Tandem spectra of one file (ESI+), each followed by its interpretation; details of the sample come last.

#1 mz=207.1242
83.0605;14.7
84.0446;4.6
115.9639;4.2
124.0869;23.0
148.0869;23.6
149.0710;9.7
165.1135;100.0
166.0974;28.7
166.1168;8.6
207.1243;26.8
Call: Ion C10H15N4O+, likely [M+H]+ of C10H14N4O; structure open. RT 331 s.
Peak formulas, by exact mass: 83.0605 C4H7N2+; 84.0446 C4H6NO+; 124.0869 C6H10N3+; 148.0869 C8H10N3+; 149.0710 C8H9N2O+; 165.1135 C8H13N4+; 166.0974 C8H12N3O+; 207.1243 precursor

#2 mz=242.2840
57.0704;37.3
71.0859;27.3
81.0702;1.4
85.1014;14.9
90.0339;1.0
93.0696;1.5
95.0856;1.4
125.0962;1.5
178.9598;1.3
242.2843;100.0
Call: Composition C16H36N+; not identified further. RT 303 s.
Peak formulas, by exact mass: 57.0704 C4H9+; 71.0859 C5H11+; 85.1014 C6H13+; 242.2843 precursor

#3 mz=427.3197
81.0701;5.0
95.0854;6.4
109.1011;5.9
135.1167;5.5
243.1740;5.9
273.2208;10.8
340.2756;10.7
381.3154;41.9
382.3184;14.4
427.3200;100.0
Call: Ion C28H43O3+, likely [M+H]+ of C28H42O3; structure open. RT 304 s.
Peak formulas, by exact mass: 81.0701 C6H9+; 95.0854 C7H11+; 109.1011 C8H13+; 135.1167 C10H15+; 243.1740 C17H23O+; 273.2208 C19H29O+; 340.2756 C24H36O+•; 381.3154 C27H41O+; 427.3200 precursor
Structure candidates for C28H42O3 [M+H]+, most likely first: 0.31 CC1(C)CCCC2(C)C1CCC1(C)C3CCC4(C)CCC(C(=O)O)CC4C3=CC(=O)C12; 0.69 other

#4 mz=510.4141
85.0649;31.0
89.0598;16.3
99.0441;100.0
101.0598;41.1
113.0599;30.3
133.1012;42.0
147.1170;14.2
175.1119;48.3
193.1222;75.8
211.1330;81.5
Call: Ion C30H56NO5+, likely [M+NH4]+ of C30H52O5; structure open. RT 342 s.
Peak formulas, by exact mass: 85.0649 C5H9O+; 99.0441 C5H7O2+; 101.0598 C5H9O2+; 113.0599 C6H9O2+; 133.1012 C10H13+; 147.1170 C11H15+; 175.1119 C12H15O+; 193.1222 C12H17O2+; 211.1330 C12H19O3+

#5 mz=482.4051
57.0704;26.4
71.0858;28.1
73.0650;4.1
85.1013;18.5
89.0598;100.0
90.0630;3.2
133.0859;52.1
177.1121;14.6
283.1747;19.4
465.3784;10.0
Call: Ion C25H56NO7+, likely [M+NH4]+ of C25H52O7; structure open. RT 288 s.
Peak formulas, by exact mass: 57.0704 C4H9+; 71.0858 C5H11+; 73.0650 C4H9O+; 85.1013 C6H13+; 283.1747 C12H27O7+; 465.3784 C25H53O7+
Structure candidates for C25H52O7 [M+NH4]+, most likely first: 0.30 CCCCCCCCCCCCCOCCOCCOCCOCCOCCOCCO; 0.11 CC(C)CCCCCCCCCCOCCOCCOCCOCCOCCOCCO; 0.59 other

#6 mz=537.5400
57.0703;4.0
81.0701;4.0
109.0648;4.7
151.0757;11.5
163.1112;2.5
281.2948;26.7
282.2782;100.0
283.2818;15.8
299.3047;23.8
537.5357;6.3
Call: No confident match or formula. RT 345 s.

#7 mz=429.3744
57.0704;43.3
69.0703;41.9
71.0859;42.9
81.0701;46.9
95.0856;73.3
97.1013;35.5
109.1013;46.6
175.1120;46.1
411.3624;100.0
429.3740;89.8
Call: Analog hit: cholestan-6-oxo-3,5-diol (LMST01010126) | CC(C)CCCC(C)C1CCC2C3CC(=O)C4(O)CC(O)CCC4(C)C3CCC12C | [M+H-H2O]+ | delta +28.0313 | +C2H4. That gives C29H49O2+. Treat the relationship as a lead only. RT 314 s.
Peak formulas, by exact mass: 57.0704 C4H9+; 69.0703 C5H9+; 71.0859 C5H11+; 81.0701 C6H9+; 95.0856 C7H11+; 97.1013 C7H13+; 109.1013 C8H13+; 175.1120 C12H15O+; 411.3624 C29H47O+; 429.3740 precursor

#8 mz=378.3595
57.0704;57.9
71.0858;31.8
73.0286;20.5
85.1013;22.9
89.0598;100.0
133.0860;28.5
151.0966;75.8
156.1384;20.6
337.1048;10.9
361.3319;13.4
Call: Composition C21H48NO4+; not identified further. RT 322 s.
Peak formulas, by exact mass: 57.0704 C4H9+; 71.0858 C5H11+; 73.0286 C3H5O2+; 85.1013 C6H13+; 151.0966 C6H15O4+; 156.1384 C9H18NO+; 361.3319 C21H45O4+

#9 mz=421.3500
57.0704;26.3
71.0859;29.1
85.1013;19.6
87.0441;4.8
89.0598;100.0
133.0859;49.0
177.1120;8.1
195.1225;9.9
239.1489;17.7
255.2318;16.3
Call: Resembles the [M+H]+ spectrum of Laureth-5 (CCCCCCCCCCCCOCCOCCOCCOCCOCCO, m/z 407.3367); the precursor differs by +CH2. Likely C23H48O6, observed as [M+H]+. Suggests one more CH2 (methylated form or homolog). The link is tentative. RT 293 s.
Peak formulas, by exact mass: 57.0704 C4H9+; 71.0859 C5H11+; 85.1013 C6H13+; 87.0441 C4H7O2+; 195.1225 C8H19O5+; 239.1489 C10H23O6+

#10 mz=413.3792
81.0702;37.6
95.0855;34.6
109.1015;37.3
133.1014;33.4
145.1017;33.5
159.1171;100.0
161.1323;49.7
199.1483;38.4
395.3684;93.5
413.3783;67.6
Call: Composition C29H49O+; not identified further. RT 349 s.
Peak formulas, by exact mass: 81.0702 C6H9+; 95.0855 C7H11+; 109.1015 C8H13+; 133.1014 C10H13+; 145.1017 C11H13+; 159.1171 C12H15+; 161.1323 C12H17+; 199.1483 C15H19+; 395.3684 C29H47+; 413.3783 precursor

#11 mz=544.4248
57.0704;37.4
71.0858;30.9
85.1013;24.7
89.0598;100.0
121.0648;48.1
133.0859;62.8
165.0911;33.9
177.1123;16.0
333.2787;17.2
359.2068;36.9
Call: Ion C30H58NO7+, likely [M+NH4]+ of C30H54O7; structure open. Class: Benzene and substituted derivatives. RT 301 s.
Peak formulas, by exact mass: 57.0704 C4H9+; 71.0858 C5H11+; 85.1013 C6H13+; 121.0648 C8H9O+; 165.0911 C10H13O2+; 359.2068 C18H31O7+

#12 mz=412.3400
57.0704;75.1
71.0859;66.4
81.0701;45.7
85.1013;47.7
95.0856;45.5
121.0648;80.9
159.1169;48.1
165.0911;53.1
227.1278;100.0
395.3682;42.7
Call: Ion C24H46NO4+, likely [M+NH4]+ of C24H42O4; structure open. RT 306 s.
Peak formulas, by exact mass: 57.0704 C4H9+; 71.0859 C5H11+; 81.0701 C6H9+; 85.1013 C6H13+; 95.0856 C7H11+; 121.0648 C8H9O+; 159.1169 C12H15+; 165.0911 C10H13O2+; 227.1278 C12H19O4+
Structure candidates for C24H42O4 [M+NH4]+, most likely first: 0.16 2-[2-(2-dodecoxyethoxy)ethoxy]ethoxybenzene, CCCCCCCCCCCCOCCOCCOCCOc1ccccc1; 0.84 other

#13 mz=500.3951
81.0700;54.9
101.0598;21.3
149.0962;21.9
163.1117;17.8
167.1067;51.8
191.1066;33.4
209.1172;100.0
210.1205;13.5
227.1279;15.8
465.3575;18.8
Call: Ion C28H54NO6+, likely [M+NH4]+ of C28H50O6; structure open. RT 329 s.
Peak formulas, by exact mass: 81.0700 C6H9+; 101.0598 C5H9O2+; 149.0962 C10H13O+; 163.1117 C11H15O+; 167.1067 C10H15O2+; 191.1066 C12H15O2+; 209.1172 C12H17O3+; 227.1279 C12H19O4+; 465.3575 C28H49O5+

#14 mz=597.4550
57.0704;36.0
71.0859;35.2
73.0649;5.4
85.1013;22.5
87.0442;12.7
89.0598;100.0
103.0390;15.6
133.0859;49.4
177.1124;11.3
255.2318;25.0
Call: Ion C31H65O10+, likely [M+H]+ of C31H64O10; structure open. RT 291 s.
Peak formulas, by exact mass: 57.0704 C4H9+; 71.0859 C5H11+; 73.0649 C4H9O+; 85.1013 C6H13+; 87.0442 C4H7O2+; 89.0598 C4H9O2+; 103.0390 C4H7O3+; 133.0859 C6H13O3+; 177.1124 C8H17O4+; 255.2318 C16H31O2+
Structure candidates for C31H64O10 [M+H]+, most likely first: 0.29 CCCCCCCCCCCCCOCCOCCOCCOCCOCCOCCOCCOCCOCCO; 0.06 CC(C)CCCCCCCCCCOCCOCCOCCOCCOCCOCCOCCOCCOCCO; 0.03 CCCCCCCCCCC(C)COCCOCCOCCOCCOCCOCCOCCOCCOCCO; 0.62 other

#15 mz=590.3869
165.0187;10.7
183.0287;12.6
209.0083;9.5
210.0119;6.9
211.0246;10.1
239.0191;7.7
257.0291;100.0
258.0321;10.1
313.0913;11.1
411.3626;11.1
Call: No confident match or formula. RT 326 s.

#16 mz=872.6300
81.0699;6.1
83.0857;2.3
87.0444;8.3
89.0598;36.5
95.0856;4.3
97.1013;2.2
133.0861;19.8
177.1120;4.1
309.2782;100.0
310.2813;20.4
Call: Ion C44H90NO15+, likely [M+NH4]+ of C44H86O15; structure open. RT 315 s.
Peak formulas, by exact mass: 81.0699 C6H9+; 87.0444 C4H7O2+; 89.0598 C4H9O2+; 95.0856 C7H11+; 133.0861 C6H13O3+; 177.1120 C8H17O4+; 309.2782 C20H37O2+
Structure candidates for C44H86O15 [M+NH4]+, most likely first: 0.20 CCCCCCCCC=CCCCCCCCC(=O)OCCOCCOCCOCCOCCOCCOCCOCCOCCOCCOCCOCCOCCO (in silico); 0.80 other

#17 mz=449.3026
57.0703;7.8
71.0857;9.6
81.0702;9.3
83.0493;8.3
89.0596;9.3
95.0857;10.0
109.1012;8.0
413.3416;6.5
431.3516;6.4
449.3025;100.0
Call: Ion C28H42NaO3+, likely [M+Na]+ of C28H42O3; structure open. This ion alone may not settle the call. RT 304 s.
Peak formulas, by exact mass: 57.0703 C4H9+; 71.0857 C5H11+; 81.0702 C6H9+; 83.0493 C5H7O+; 95.0857 C7H11+; 109.1012 C8H13+; 449.3025 precursor

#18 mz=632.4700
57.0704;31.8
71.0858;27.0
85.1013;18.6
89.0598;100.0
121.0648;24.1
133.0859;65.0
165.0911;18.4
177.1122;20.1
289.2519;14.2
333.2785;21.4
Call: Level 3: related to the [M+NH4]+ ion of Nonoxynol-9, CCCCCCCCCc1ccc(OCCOCCOCCOCCOCCOCCOCCOCCOCCO)cc1, with +CH2 -O (-1.9793 Da). That gives C34H62O9 ([M+NH4]+). Treat the relationship as a lead only. RT 300 s.
Peak formulas, by exact mass: 57.0704 C4H9+; 71.0858 C5H11+; 85.1013 C6H13+; 121.0648 C8H9O+; 165.0911 C10H13O2+; 289.2519 C20H33O+; 333.2785 C22H37O2+

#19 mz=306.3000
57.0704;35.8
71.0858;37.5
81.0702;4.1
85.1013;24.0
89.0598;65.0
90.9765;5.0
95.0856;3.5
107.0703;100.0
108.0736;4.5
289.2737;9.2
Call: Ion C17H40NO3+, likely [M+NH4]+ of C17H36O3; structure open. RT 292 s.
Peak formulas, by exact mass: 57.0704 C4H9+; 71.0858 C5H11+; 81.0702 C6H9+; 85.1013 C6H13+; 107.0703 C4H11O3+; 289.2737 C17H37O3+
Structure candidates for C17H36O3 [M+NH4]+, most likely first: 0.17 2-(2-tridecoxyethoxy)ethanol, CCCCCCCCCCCCCOCCOCCO; 0.83 other

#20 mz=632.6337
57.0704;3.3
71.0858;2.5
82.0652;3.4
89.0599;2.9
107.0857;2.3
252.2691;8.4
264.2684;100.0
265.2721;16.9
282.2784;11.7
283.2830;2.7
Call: Fragments are those of a ceramide. Mass fits Cer 18:1;O2/24:0, C42H83NO3, as [M+H-H2O]+. RT 346 s.
Peak formulas, by exact mass: 252.2691 C17H34N+; 264.2684 C18H34N+; 282.2784 C18H36NO+

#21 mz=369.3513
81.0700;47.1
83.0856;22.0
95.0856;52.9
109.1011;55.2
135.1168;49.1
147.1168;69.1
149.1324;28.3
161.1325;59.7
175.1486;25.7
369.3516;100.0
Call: Composition C27H45+; not identified further. Class: Steroids and steroid derivatives. RT 329 s.
Peak formulas, by exact mass: 81.0700 C6H9+; 83.0856 C6H11+; 95.0856 C7H11+; 109.1011 C8H13+; 135.1168 C10H15+; 147.1168 C11H15+; 149.1324 C11H17+; 161.1325 C12H17+; 175.1486 C13H19+; 369.3516 precursor

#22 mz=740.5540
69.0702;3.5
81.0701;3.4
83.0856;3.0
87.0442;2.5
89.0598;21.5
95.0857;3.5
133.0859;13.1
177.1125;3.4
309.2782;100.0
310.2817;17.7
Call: Ion C38H78NO12+, likely [M+NH4]+ of C38H74O12; structure open. RT 317 s.
Peak formulas, by exact mass: 89.0598 C4H9O2+; 133.0859 C6H13O3+; 309.2782 C20H37O2+
Structure candidates for C38H74O12 [M+NH4]+, most likely first: 0.22 CCCCCCCCC=CCCCCCCCC(=O)OCCOCCOCCOCCOCCOCCOCCOCCOCCOCCO (in silico); 0.78 other

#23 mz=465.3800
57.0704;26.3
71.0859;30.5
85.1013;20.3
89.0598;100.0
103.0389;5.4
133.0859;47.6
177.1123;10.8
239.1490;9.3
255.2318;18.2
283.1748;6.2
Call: Ion C25H53O7+, likely [M+H]+ of C25H52O7; structure open. Class: Organooxygen compounds. RT 293 s.
Peak formulas, by exact mass: 57.0704 C4H9+; 71.0859 C5H11+; 85.1013 C6H13+; 103.0389 C4H7O3+; 239.1490 C10H23O6+; 255.2318 C16H31O2+; 283.1748 C12H27O7+
Structure candidates for C25H52O7 [M+H]+, most likely first: 0.30 CCCCCCCCCCCCCOCCOCCOCCOCCOCCOCCO; 0.12 CC(C)CCCCCCCCCCOCCOCCOCCOCCOCCOCCO; 0.58 other

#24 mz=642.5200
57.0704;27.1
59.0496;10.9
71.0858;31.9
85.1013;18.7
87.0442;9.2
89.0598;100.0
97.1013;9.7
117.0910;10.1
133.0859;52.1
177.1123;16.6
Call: Ion C33H72NO10+, likely [M+NH4]+ of C33H68O10; structure open. Class: Organooxygen compounds. RT 316 s.
Peak formulas, by exact mass: 57.0704 C4H9+; 59.0496 C3H7O+; 71.0858 C5H11+; 85.1013 C6H13+; 87.0442 C4H7O2+; 89.0598 C4H9O2+; 97.1013 C7H13+; 117.0910 C6H13O2+; 133.0859 C6H13O3+; 177.1123 C8H17O4+
Structure candidates for C33H68O10 [M+NH4]+, most likely first: 0.30 CCCCCCCCCCCCCCCOCCOCCOCCOCCOCCOCCOCCOCCOCCO; 0.70 other

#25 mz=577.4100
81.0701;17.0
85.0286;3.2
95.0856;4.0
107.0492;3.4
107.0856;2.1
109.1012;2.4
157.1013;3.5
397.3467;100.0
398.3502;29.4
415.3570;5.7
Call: Ion C34H57O7+, likely [M+H]+ of C34H56O7; structure open. RT 292 s.
Peak formulas, by exact mass: 81.0701 C6H9+; 95.0856 C7H11+; 397.3467 C28H45O+; 415.3570 C28H47O2+
Structure candidates for C34H56O7 [M+H]+, most likely first: 0.11 CC(C)C(C)CCC(C)C1CCC2C3C(=O)C=C4CC(OC5OC(CO)C(O)C(O)C5O)CCC4(C)C3CCC12C (in silico); 0.04 CC(C)C(C)CCC(C)C1CCC2C3CC=C4CC(OC5OC(CO)C(O)C(O)C5O)CCC4(C)C3C(=O)CC12C; 0.85 other

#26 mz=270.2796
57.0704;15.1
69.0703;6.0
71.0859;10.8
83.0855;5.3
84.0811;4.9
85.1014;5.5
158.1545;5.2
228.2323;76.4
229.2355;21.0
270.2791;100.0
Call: Ion C17H36NO+, likely [M+H]+ of C17H35NO; structure open. RT 305 s.
Peak formulas, by exact mass: 57.0704 C4H9+; 69.0703 C5H9+; 71.0859 C5H11+; 83.0855 C6H11+; 84.0811 C5H10N+; 85.1014 C6H13+; 158.1545 C9H20NO+; 228.2323 C14H30NO+; 270.2791 precursor

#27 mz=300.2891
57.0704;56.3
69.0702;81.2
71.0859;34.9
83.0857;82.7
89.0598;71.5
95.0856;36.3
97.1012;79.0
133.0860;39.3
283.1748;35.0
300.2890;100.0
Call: Composition C18H38NO2+; not identified further. Class: Fatty Acyls. RT 303 s.
Peak formulas, by exact mass: 57.0704 C4H9+; 69.0702 C5H9+; 71.0859 C5H11+; 83.0857 C6H11+; 95.0856 C7H11+; 97.1012 C7H13+; 300.2890 precursor

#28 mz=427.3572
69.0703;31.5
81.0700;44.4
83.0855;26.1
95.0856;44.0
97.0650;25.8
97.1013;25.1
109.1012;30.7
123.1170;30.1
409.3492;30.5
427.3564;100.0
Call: Composition C29H47O2+; not identified further. RT 337 s.
Peak formulas, by exact mass: 69.0703 C5H9+; 81.0700 C6H9+; 83.0855 C6H11+; 95.0856 C7H11+; 97.0650 C6H9O+; 97.1013 C7H13+; 109.1012 C8H13+; 123.1170 C9H15+; 427.3564 precursor

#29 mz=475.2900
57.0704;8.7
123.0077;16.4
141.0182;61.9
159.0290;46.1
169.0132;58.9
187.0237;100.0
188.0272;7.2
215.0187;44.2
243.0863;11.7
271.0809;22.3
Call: Ion C24H43O9+, likely [M+H]+ of C24H42O9; structure open. Class: Carboxylic acids and derivatives. RT 290 s.
Peak formulas, by exact mass: 57.0704 C4H9+; 141.0182 C6H5O4+; 159.0290 C6H7O5+; 169.0132 C7H5O5+; 187.0237 C7H7O6+; 215.0187 C8H7O7+; 243.0863 C11H15O6+

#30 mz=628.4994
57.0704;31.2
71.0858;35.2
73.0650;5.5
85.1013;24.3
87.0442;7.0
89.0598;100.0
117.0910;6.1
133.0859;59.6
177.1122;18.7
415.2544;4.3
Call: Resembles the [M+NH4]+ spectrum of Polidocanol (CCCCCCCCCCCCOCCOCCOCCOCCOCCOCCOCCOCCOCCO, m/z 600.4681); the precursor differs by +C2H4. Formula C32H66O10, [M+NH4]+. Reads as C2H4 more (chain two carbons longer, or two methyls). RT 296 s.
Peak formulas, by exact mass: 57.0704 C4H9+; 71.0858 C5H11+; 73.0650 C4H9O+; 85.1013 C6H13+; 87.0442 C4H7O2+; 89.0598 C4H9O2+; 117.0910 C6H13O2+; 133.0859 C6H13O3+; 177.1122 C8H17O4+; 415.2544 C18H39O10+

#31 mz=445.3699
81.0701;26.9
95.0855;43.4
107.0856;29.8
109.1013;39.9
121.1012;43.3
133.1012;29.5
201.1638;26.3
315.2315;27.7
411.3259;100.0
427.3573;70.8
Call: Ion formula probably C29H49O3+. RT 317 s.
Peak formulas, by exact mass: 81.0701 C6H9+; 95.0855 C7H11+; 107.0856 C8H11+; 109.1013 C8H13+; 121.1012 C9H13+; 133.1012 C10H13+; 201.1638 C15H21+; 315.2315 C21H31O2+; 411.3259 C28H43O2+; 427.3573 C29H47O2+

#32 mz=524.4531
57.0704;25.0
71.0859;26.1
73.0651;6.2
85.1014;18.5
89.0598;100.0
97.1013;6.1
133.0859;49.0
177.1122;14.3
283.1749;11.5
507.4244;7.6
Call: Ion C28H62NO7+, likely [M+NH4]+ of C28H58O7; structure open. RT 331 s.
Peak formulas, by exact mass: 57.0704 C4H9+; 71.0859 C5H11+; 73.0651 C4H9O+; 85.1014 C6H13+; 97.1013 C7H13+; 283.1749 C12H27O7+; 507.4244 C28H59O7+
Structure candidates for C28H58O7 [M+NH4]+, most likely first: 0.49 CCCCCCCCCCCCCCCCOCCOCCOCCOCCOCCOCCO; 0.51 other

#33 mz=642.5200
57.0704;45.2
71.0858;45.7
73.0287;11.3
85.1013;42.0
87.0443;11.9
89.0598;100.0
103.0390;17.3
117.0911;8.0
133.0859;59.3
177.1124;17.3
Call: Ion C33H72NO10+, likely [M+NH4]+ of C33H68O10; structure open. Class: Organooxygen compounds. RT 294 s.
Peak formulas, by exact mass: 57.0704 C4H9+; 71.0858 C5H11+; 73.0287 C3H5O2+; 85.1013 C6H13+; 87.0443 C4H7O2+; 89.0598 C4H9O2+; 103.0390 C4H7O3+; 117.0911 C6H13O2+; 133.0859 C6H13O3+; 177.1124 C8H17O4+
Structure candidates for C33H68O10 [M+NH4]+, most likely first: 0.30 CCCCCCCCCCCCCCCOCCOCCOCCOCCOCCOCCOCCOCCOCCO; 0.70 other

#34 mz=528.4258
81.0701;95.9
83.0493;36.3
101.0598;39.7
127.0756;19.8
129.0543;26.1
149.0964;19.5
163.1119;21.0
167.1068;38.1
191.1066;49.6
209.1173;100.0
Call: Ion C30H58NO6+, likely [M+NH4]+ of C30H54O6; structure open. RT 340 s.
Peak formulas, by exact mass: 81.0701 C6H9+; 83.0493 C5H7O+; 101.0598 C5H9O2+; 127.0756 C7H11O2+; 129.0543 C6H9O3+; 149.0964 C10H13O+; 163.1119 C11H15O+; 167.1068 C10H15O2+; 191.1066 C12H15O2+; 209.1173 C12H17O3+

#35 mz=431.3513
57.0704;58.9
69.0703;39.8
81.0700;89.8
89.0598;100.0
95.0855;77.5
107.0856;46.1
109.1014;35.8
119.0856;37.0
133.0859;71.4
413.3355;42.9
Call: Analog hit: Cholestan-3-One | CC(C)CCCC(C)C1CCC2C3CCC4CC(=O)CCC4(C)C3CCC12C | [M+H]+ | delta +43.9898 | +CO2. That gives C28H46O3 ([M+H]+). The scaffold is a hypothesis. RT 312 s.
Peak formulas, by exact mass: 57.0704 C4H9+; 69.0703 C5H9+; 81.0700 C6H9+; 95.0855 C7H11+; 107.0856 C8H11+; 109.1014 C8H13+; 119.0856 C9H11+

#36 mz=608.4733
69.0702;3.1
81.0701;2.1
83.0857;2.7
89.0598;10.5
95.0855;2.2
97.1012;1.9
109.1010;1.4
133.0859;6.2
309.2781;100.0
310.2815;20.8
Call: Ion C32H66NO9+, likely [M+NH4]+ of C32H62O9; structure open. RT 319 s.
Peak formulas, by exact mass: 309.2781 C20H37O2+
Structure candidates for C32H62O9 [M+NH4]+, most likely first: 0.17 CCCCCCCCC=CCCCCCCCC(=O)OCCOCCOCCOCCOCCOCCOCCO (in silico); 0.83 other

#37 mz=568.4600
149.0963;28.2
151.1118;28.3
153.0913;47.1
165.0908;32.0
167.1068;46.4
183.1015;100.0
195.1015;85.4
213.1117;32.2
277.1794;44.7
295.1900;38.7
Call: Ion C33H62NO6+, likely [M+NH4]+ of C33H58O6; structure open. RT 349 s.
Peak formulas, by exact mass: 149.0963 C10H13O+; 151.1118 C10H15O+; 153.0913 C9H13O2+; 165.0908 C10H13O2+; 167.1068 C10H15O2+; 183.1015 C10H15O3+; 195.1015 C11H15O3+; 213.1117 C11H17O4+; 277.1794 C17H25O3+; 295.1900 C17H27O4+

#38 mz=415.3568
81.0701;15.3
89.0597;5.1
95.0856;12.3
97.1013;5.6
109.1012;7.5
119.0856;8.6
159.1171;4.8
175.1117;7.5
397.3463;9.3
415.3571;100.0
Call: Ion C28H47O2+, likely [M+H]+ of C28H46O2; structure open. Class: Steroids and steroid derivatives. RT 344 s.
Peak formulas, by exact mass: 81.0701 C6H9+; 95.0856 C7H11+; 97.1013 C7H13+; 109.1012 C8H13+; 119.0856 C9H11+; 159.1171 C12H15+; 175.1117 C12H15O+; 397.3463 C28H45O+; 415.3571 precursor
Structure candidates for C28H46O2 [M+H]+, most likely first: 0.12 7-Ketocampesterol, CC(C)C(C)CCC(C)C1CCC2C3C(=O)C=C4CC(O)CCC4(C)C3CCC12C; 0.10 CC(C)C(C)CCC(C)C1CCC2C3C(C=O)=C4CC(O)CCC4(C)C3CCC12C; 0.04 5a-Campestan-3,6-dion, CC(C)C(C)CCC(C)C1CCC2C3CC(=O)C4CC(=O)CCC4(C)C3CCC12C; 0.04 CCC(CCCC1CCC2C3C(=O)C=C4CC(O)CCC4(C)C3CCC12C)C(C)C; 0.03 CC(CCCC(C)(C)C)C1CCC2C3C(=O)C=C4CC(O)CCC4(C)C3CCC12C; 0.67 other

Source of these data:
Source: Homo sapiens
Instrument: Q Exactive
Time: day 4
Material: feces
Method: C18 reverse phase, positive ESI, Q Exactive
Extract: ethanol-water (9:1)
Accession: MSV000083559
